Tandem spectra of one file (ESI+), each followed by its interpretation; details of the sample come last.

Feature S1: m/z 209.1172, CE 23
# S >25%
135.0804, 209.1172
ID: Composition C12H17O3+; not identified further. Observed at 1625 s.
Assigned peaks: 135.0804 C9H11O+ loss of C3H6O2; 209.1172 precursor

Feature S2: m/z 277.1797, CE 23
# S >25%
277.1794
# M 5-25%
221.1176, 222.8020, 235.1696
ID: Composition C17H25O3+; not identified further. Observed at 1625 s.
Assigned peaks: 221.1176 C13H17O3+ loss of C4H8; 235.1696 C15H23O2+ loss of C2H2O; 277.1794 precursor

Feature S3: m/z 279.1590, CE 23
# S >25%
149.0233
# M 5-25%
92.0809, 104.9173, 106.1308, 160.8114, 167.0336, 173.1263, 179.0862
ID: C16H23O4+; most likely C16H22O4 as [M+H]+. No structure assigned. Likely class: Benzene and substituted derivatives. Observed at 1634 s.
Assigned peaks: 149.0233 C8H5O3+; 167.0336 C8H7O4+; 179.0862 C14H11+
Structure candidates for C16H22O4 [M+H]+, most likely first: Diisobutyl phthalate, CC(C)COC(=O)c1ccccc1C(=O)OCC(C)C, p=21%; Octyl hydrogen phthalate, CCCCCCCCOC(=O)c1ccccc1C(=O)O, p=5%; Dibutyl phthalate, CCCCOC(=O)c1ccccc1C(=O)OCCCC, p=3%; none of these, p=71%

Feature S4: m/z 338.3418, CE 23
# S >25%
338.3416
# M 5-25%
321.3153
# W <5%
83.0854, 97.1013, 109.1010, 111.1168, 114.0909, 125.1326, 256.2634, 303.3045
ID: Tentative: FA 22:1 amide (C22H43NO, [M+H]+). Observed at 1643 s.
Assigned peaks: 83.0854 C6H11+; 97.1013 C7H13+; 109.1010 C8H13+; 111.1168 C8H15+; 114.0909 C6H12NO+; 256.2634 C16H34NO+ loss of C6H10; 303.3045 C22H39+ loss of H2O + NH3; 321.3153 C22H41O+ loss of NH3; 338.3416 precursor

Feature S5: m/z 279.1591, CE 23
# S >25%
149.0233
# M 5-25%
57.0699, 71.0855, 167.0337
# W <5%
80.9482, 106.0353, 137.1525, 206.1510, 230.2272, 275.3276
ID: Composition C16H23O4+; not identified further. Observed at 1644 s.
Assigned peaks: 57.0699 C4H9+; 71.0855 C5H11+; 149.0233 C8H5O3+; 167.0337 C8H7O4+

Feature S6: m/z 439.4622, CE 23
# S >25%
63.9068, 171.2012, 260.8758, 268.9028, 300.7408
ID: Not annotated. Observed at 1648 s.

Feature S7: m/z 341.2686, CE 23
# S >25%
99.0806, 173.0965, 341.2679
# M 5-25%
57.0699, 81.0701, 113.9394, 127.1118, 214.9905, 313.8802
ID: Composition C20H37O4+; not identified further. Observed at 1652 s.
Assigned peaks: 57.0699 C4H9+; 81.0701 C6H9+; 99.0806 C6H11O+; 127.1118 C8H15O+; 173.0965 C12H13O+; 341.2679 precursor

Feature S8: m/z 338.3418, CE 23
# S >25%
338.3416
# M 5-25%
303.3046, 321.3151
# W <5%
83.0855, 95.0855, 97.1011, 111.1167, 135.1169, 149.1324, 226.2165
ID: Composition C22H44NO+; not identified further. Observed at 1654 s.
Assigned peaks: 83.0855 C6H11+; 95.0855 C7H11+; 97.1011 C7H13+; 111.1167 C8H15+; 135.1169 C10H15+; 149.1324 C11H17+; 226.2165 C14H28NO+; 303.3046 C22H39+ loss of H2O + NH3; 321.3151 C22H41O+ loss of NH3; 338.3416 precursor

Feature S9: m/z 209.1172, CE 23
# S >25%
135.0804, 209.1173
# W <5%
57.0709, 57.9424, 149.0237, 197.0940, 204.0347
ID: Composition C12H17O3+; not identified further. Observed at 1668 s.
Assigned peaks: 135.0804 C9H11O+ loss of C3H6O2; 209.1173 precursor

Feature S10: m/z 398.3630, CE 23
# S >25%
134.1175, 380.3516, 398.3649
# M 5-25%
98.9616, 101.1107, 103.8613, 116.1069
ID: C24H48NO3+; most likely C24H47NO3 as [M+H]+. No structure assigned. Observed at 1670 s.
Assigned peaks: 116.1069 C6H14NO+; 134.1175 C6H16NO2+; 380.3516 C24H46NO2+ loss of H2O; 398.3649 precursor

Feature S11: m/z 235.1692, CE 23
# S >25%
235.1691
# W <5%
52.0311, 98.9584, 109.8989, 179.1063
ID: Composition C15H23O2+; not identified further. Observed at 1670 s.
Assigned peaks: 179.1063 C11H15O2+ loss of C4H8; 235.1691 precursor

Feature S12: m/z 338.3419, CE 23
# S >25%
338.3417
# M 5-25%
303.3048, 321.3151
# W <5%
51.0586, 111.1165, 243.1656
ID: Composition C22H44NO+; not identified further. Observed at 1675 s.
Assigned peaks: 111.1165 C8H15+; 303.3048 C22H39+ loss of H2O + NH3; 321.3151 C22H41O+ loss of NH3; 338.3417 precursor

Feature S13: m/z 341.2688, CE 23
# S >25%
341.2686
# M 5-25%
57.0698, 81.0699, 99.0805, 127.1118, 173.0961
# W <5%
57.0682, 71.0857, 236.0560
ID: Composition C20H37O4+; not identified further. Observed at 1675 s.
Assigned peaks: 57.0698 C4H9+; 71.0857 C5H11+; 81.0699 C6H9+; 99.0805 C6H11O+; 127.1118 C8H15O+; 173.0961 C12H13O+; 341.2686 precursor

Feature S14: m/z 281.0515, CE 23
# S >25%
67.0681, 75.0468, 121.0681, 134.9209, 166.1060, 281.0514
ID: Unknown. Observed at 1701 s.

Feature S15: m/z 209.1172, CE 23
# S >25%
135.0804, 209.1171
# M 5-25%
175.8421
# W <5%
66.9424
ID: Composition C12H17O3+; not identified further. Observed at 1743 s.
Assigned peaks: 135.0804 C9H11O+ loss of C3H6O2; 209.1171 precursor

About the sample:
Sample origin: Homo sapiens
Instrument: Thermo Orbitrap Exploris 240
Study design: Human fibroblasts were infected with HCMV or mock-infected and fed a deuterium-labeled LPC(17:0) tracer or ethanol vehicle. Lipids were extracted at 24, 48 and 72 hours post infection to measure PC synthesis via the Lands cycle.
Material: cultured fibroblast cells
Strain: HFF-hTERT fibroblasts
Treatment: HCMV infection (TB40/E-GFP)
Time: 72 hours post infection
Sample: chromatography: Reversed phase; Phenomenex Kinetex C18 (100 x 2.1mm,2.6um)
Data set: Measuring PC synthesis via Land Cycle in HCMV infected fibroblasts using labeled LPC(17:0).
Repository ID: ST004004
